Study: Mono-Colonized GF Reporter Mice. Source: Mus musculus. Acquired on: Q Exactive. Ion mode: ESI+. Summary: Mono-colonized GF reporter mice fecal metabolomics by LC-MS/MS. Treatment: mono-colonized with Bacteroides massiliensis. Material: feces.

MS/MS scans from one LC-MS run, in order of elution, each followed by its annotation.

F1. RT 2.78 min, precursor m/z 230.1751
57.034 / 24 = C3H5O+ | 59.050 / 55 = C3H7O+ | 71.049 / 29 = C4H7O+ | 97.065 / 100 = C6H9O+ | 99.044 / 25 = C5H7O2+ | 101.060 / 49 = C5H9O2+ | 107.086 / 25 = C8H11+ | 109.065 / 20 = C7H9O+ | 111.081 / 30 = C7H11O+ | 113.060 / 56 = C6H9O2+ | 121.101 / 21 | 123.081 / 59 | 147.117 / 40 = C11H15+ (loss of CH9NO3) | 151.112 / 35 = C10H15O+ (loss of C2H9NO2) | 153.091 / 27 = C9H13O2+ (loss of C3H11NO) | 167.107 / 21 = C10H15O2+ (loss of C2H9NO) | 195.102 / 23 | 213.112 / 21
Interpretation: Ion C12H24NO3+, likely [M+NH4]+ of C12H20O3; structure open.

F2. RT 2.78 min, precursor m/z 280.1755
55.055 / 54 = C4H7+ | 57.034 / 25 = C3H5O+ | 59.050 / 51 = C3H7O+ | 69.070 / 32 = C5H9+ | 71.049 / 49 = C4H7O+ | 73.065 / 20 = C4H9O+ | 75.044 / 20 = C3H7O2+ | 79.054 / 19 = C6H7+ | 81.070 / 10 = C6H9+ | 83.049 / 12 = C5H7O+ | 83.086 / 42 = C6H11+ | 93.070 / 10 = C7H9+ | 97.065 / 82 = C6H9O+ | 99.044 / 30 = C5H7O2+ | 101.060 / 100 = C5H9O2+ | 111.081 / 60 = C7H11O+ | 115.076 / 37 = C6H11O2+ | 123.081 / 32
Interpretation: Ion C12H26NO6+, likely [M+NH4]+ of C12H22O6; structure open.

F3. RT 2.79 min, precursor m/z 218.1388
57.034 / 3 | 95.086 / 6 = C7H11+ | 99.044 / 6 = C5H7O2+ | 109.101 / 17 = C8H13+ | 113.060 / 87 = C6H9O2+ | 114.063 / 5 | 123.081 / 4 | 127.112 / 4 = C8H15O+ (loss of C2H5NO3) | 137.096 / 40 | 138.100 / 4 | 155.107 / 56 = C9H15O2+ (loss of CH5NO2) | 156.110 / 6 | 165.091 / 20 = C10H13O2+ (loss of 2 H2O + NH3) | 183.102 / 44 = C10H15O3+ (loss of H2O + NH3) | 184.105 / 5 | 201.113 / 100 = C10H17O4+ (loss of NH3) | 202.116 / 12
Interpretation: Composition C10H20NO4+; not identified further.

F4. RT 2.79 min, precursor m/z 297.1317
74.097 / 27 | 97.065 / 36 = C6H9O+ | 101.060 / 27 = C5H9O2+ | 109.065 / 35 = C7H9O+ | 111.044 / 37 = C6H7O2+ | 111.081 / 20 = C7H11O+ | 113.060 / 31 = C6H9O2+ | 121.101 / 30 | 123.042 / 25 = C5H8NaO2+ | 123.081 / 91 | 125.060 / 19 = C7H9O2+ | 139.076 / 21 = C8H11O2+ | 153.055 / 18 = C8H9O3+ | 183.063 / 45 = C7H12NaO4+ | 209.079 / 60 = C9H14NaO4+ (loss of C4H8O2) | 209.118 / 24 = C12H17O3+ (loss of CH5NaO3) | 219.102 / 17 = C13H15O3+ (loss of H7NaO3) | 297.131 / 100 = precursor
Interpretation: Composition C13H22NaO6+; not identified further. Another ion of the same compound would help confirm this.

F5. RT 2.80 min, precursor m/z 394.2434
73.065 / 45 = C4H9O+ | 95.086 / 27 = C7H11+ | 97.065 / 100 = C6H9O+ | 99.044 / 49 = C5H7O2+ | 101.060 / 80 = C5H9O2+ | 109.065 / 46 = C7H9O+ | 109.101 / 16 = C8H13+ | 113.060 / 17 = C6H9O2+ | 115.076 / 44 = C6H11O2+ | 121.101 / 25 | 123.081 / 68 | 125.060 / 18 = C7H9O2+ | 137.097 / 27 | 139.112 / 17 = C9H15O+ | 141.092 / 29 = C8H13O2+ | 155.107 / 36 = C9H15O2+ | 157.086 / 16 = C8H13O3+ | 169.086 / 55 = C9H13O3+
Interpretation: Ion C18H36NO8+, likely [M+NH4]+ of C18H32O8; structure open.

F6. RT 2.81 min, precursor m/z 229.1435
55.055 / 26 = C4H7+ | 59.050 / 28 = C3H7O+ | 71.049 / 28 = C4H7O+ | 95.086 / 34 = C7H11+ | 97.065 / 49 = C6H9O+ | 99.044 / 34 = C5H7O2+ | 101.060 / 44 = C5H9O2+ | 107.086 / 33 = C8H11+ | 109.065 / 62 = C7H9O+ | 111.081 / 49 = C7H11O+ | 113.060 / 42 = C6H9O2+ | 119.086 / 26 = C9H11+ | 121.101 / 30 | 123.081 / 100 | 147.117 / 48 = C11H15+ (loss of CH6O4) | 151.112 / 37 = C10H15O+ (loss of C2H6O3) | 169.086 / 42 = C9H13O3+ (loss of C3H8O) | 193.123 / 28 = C12H17O2+ (loss of 2 H2O)
Interpretation: Composition C12H21O4+; not identified further.

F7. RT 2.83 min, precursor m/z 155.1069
55.055 / 12 = C4H7+ | 67.055 / 48 = C5H7+ (loss of C4H8O2) | 72.937 / 14 | 81.070 / 23 = C6H9+ (loss of C3H6O2) | 95.049 / 18 = C6H7O+ (loss of C3H8O) | 95.086 / 97 = C7H11+ (loss of C2H4O2) | 97.065 / 43 = C6H9O+ (loss of C3H6O) | 99.044 / 89 = C5H7O2+ (loss of C4H8) | 109.065 / 37 = C7H9O+ (loss of C2H6O) | 109.101 / 100 = C8H13+ (loss of CH2O2) | 110.105 / 12 | 111.081 / 14 = C7H11O+ (loss of C2H4O) | 113.060 / 29 = C6H9O2+ (loss of C3H6) | 113.096 / 16 = C7H13O+ (loss of C2H2O) | 113.964 / 30 | 123.081 / 20 | 137.097 / 32 | 155.107 / 17 = precursor
Interpretation: Composition C9H15O2+; not identified further.

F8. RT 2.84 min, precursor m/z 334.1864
85.029 / 28 = C4H5O2+ | 95.086 / 14 = C7H11+ | 97.065 / 100 = C6H9O+ | 99.044 / 54 = C5H7O2+ | 101.060 / 47 = C5H9O2+ | 109.065 / 44 = C7H9O+ | 111.044 / 20 = C6H7O2+ | 111.081 / 16 = C7H11O+ | 113.060 / 33 = C6H9O2+ | 115.076 / 92 = C6H11O2+ | 123.081 / 53 | 125.060 / 33 = C7H9O2+ | 127.076 / 11 = C7H11O2+ | 137.096 / 12 | 139.076 / 26 = C8H11O2+ | 157.086 / 11 = C8H13O3+ | 169.086 / 42 = C9H13O3+ | 213.113 / 16 = C11H17O4+
Interpretation: Ion C15H28NO7+, likely [M+NH4]+ of C15H24O7; structure open.
